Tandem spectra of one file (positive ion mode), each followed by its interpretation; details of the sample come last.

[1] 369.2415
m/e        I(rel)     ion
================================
369.2418   100        precursor
351.2326   11         C24H31O2+ loss of H2O
323.2382   7          C23H31O+ loss of CH2O2
323.2010   3          C22H27O2+ loss of C2H6O
119.0854   3          C9H11+
159.1173   3          C12H15+
173.1325   3          C13H17+
309.1871   3
333.2210   2          C24H29O+ loss of 2 H2O
173.0966   2          C12H13O+
299.1660   2
309.2225   2          C22H29O+ loss of C2H4O2
157.1009   2          C12H13+
351.1949   2
305.2273   2          C23H29+ loss of CH2O2 + H2O
95.0854    2          C7H11+
281.1584   2
187.1491   2          C14H19+
297.8037   2
197.1339   2
267.1742   2          C19H23O+
81.0701    2          C6H9+
196.0584   2
121.1012   1          C9H13+
281.1921   1
147.0810   1          C10H11O+
Best ion formula, uncertain: C24H33O3+. Observed at 392 s.

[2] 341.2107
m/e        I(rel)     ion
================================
341.2101   100        precursor
323.2004   18         C22H27O2+ loss of H2O
295.2065   14         C21H27O+ loss of CH2O2
295.1733   5
145.1018   5          C11H13+
109.1014   5          C8H13+
199.1119   4          C14H15O+
281.1890   4
95.0857    4          C7H11+
213.1270   3          C15H17O+
227.1433   3          C16H19O+
313.2168   3          C21H29O2+ loss of CO
323.2345   3
185.0976   3
207.1176   3          C16H15+
81.0700    3          C6H9+
107.0858   3          C8H11+
239.1432   3          C17H19O+
187.1109   3          C13H15O+
300.2295   3
257.1157   3
135.1167   3          C10H15+
169.1009   3          C13H13+
267.1743   2          C19H23O+ loss of C3H6O2
313.2533   2
171.1171   2          C13H15+
119.0865   2          C9H11+
73.0896    2
The ion is C22H29O3+. Observed at 393 s.

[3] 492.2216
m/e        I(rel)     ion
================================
163.0753   100        C10H11O2+
105.0335   47         C7H5O+
149.0596   46         C9H9O2+
193.0858   4          C11H13O3+
Likely formula C25H30O9 ([M+NH4]+, ion C25H34NO9+). Observed at 388 s.

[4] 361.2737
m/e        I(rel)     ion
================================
361.2739   100        precursor
343.2632   99         C23H35O2+ loss of H2O
247.2059   73         C17H27O+
115.0753   53         C6H11O2+
97.0649    36         C6H9O+
325.2528   31         C23H33O+ loss of 2 H2O
69.0701    30         C5H9+
229.1955   26         C17H25+
245.1905   21         C17H25O+
121.0648   14         C8H9O+
343.1697   12
95.0856    11         C7H11+
145.1014   10         C11H13+
315.2661   8
109.1007   8          C8H13+
121.1013   8          C9H13+
123.0801   7          C8H11O+
119.0853   6          C9H11+
105.0700   6          C8H9+
99.0803    6          C6H11O+
107.0854   6          C8H11+
135.0804   6          C9H11O+
81.0698    5          C6H9+
173.1334   5          C13H17+
243.1742   5          C17H23O+
305.1520   5
343.1318   5
319.1324   5
The ion is C23H37O3+. Observed at 390 s.

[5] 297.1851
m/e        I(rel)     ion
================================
297.1831   100        precursor
241.1222   45         C16H17O2+ loss of C4H8
213.1269   41         C15H17O+ loss of C5H8O
279.1750   34         C20H23O+ loss of H2O
237.1275   32         C17H17O+ loss of C3H8O
95.0855    31         C7H11+
173.0964   27         C12H13O+
171.1168   26         C13H15+
251.1800   26         C19H23+ loss of CH2O2
209.1325   25         C16H17+ loss of C4H8O2
81.0699    25         C6H9+
109.1011   23         C8H13+
240.1143   21         C16H16O2+•
251.1423   21         C18H19O+ loss of C2H6O
195.1167   18         C15H15+
279.2076   18
199.1112   16         C14H15O+ loss of C6H10O
107.0853   16         C8H11+
83.0858    16         C6H11+
227.1081   15
185.1329   13         C14H17+
211.1492   13         C16H19+ loss of C4H6O2
69.0702    13         C5H9+
223.1134   13
145.1016   12         C11H13+
123.1162   12         C9H15+
199.0763   12         C13H11O2+ loss of C7H14
183.1179   10         C14H15+
The ion is C20H25O2+. Observed at 390 s.

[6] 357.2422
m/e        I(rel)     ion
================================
357.2407   100        precursor
339.2321   22         C23H31O2+ loss of H2O
311.2370   12         C22H31O+ loss of CH2O2
339.1950   5
95.0855    4          C7H11+
145.1014   4          C11H13+
185.0954   4          C13H13O+
135.1167   3          C10H15+
199.1483   3          C15H19+
321.2215   3          C23H29O+ loss of 2 H2O
107.0857   3          C8H11+
297.1856   3          C20H25O2+ loss of C3H8O
157.1018   3          C12H13+
340.0947   3
109.1008   3          C8H13+
121.1009   3          C9H13+
123.1176   3          C9H15+
210.1941   3
297.2204   3          C21H29O+ loss of C2H4O2
204.7715   3
155.0845   2
313.1603   2
260.7768   2
321.1859   2
121.0654   2          C8H9O+
178.9570   2
51.0450    2
86.8863    2
The ion is C23H33O3+. Observed at 397 s.

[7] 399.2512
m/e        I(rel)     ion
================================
57.0704    100        C4H9+
199.0730   84         C6H16O5P+
101.0962   54         C6H13O+
55.0548    40         C4H7+
83.0858    38         C6H11+
299.1620   32         C12H28O6P+
98.9843    21         H4O4P+
143.0106   20         C2H8O5P+
399.2508   16         precursor
124.9997   9          C2H6O4P+
59.0497    9          C3H7O+
C18H39O7P, seen as [M+H]+; assigned to Tri(butoxyethyl)phosphate, CCCCOCCOP(=O)(OCCOCCCC)OCCOCCCC. Class: Organic phosphoric acids and derivatives. Observed at 393 s.
Possible structures for C18H39O7P [M+H]+ (probability): Tri(butoxyethyl)phosphate, CCCCOCCOP(=O)(OCCOCCCC)OCCOCCCC: 97% | not listed: 3%

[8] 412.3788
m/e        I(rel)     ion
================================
412.3776   100        precursor
312.2900   94         C19H38NO2+
255.2321   58         C16H31O2+
102.0913   22         C5H12NO+
272.2578   17         C16H34NO2+
62.0605    15         C2H8NO+
85.0647    8          C5H9O+
394.2715   6
123.1164   6          C9H15+
57.0703    5          C4H9+
81.0702    4          C6H9+
84.0804    3
Likely formula C25H49NO3 ([M+H]+, ion C25H50NO3+). Class: Fatty Acyls. Observed at 393 s.
Possible structures for C25H49NO3 [M+H]+ (probability): CCCCCCCCCCCCCC(=O)OCCN1C(C)(C)CC(O)CC1(C)C (in silico): 18% | not listed: 82%

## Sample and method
Source given for the study: environmental samples
Instrument: Q Exactive
Method: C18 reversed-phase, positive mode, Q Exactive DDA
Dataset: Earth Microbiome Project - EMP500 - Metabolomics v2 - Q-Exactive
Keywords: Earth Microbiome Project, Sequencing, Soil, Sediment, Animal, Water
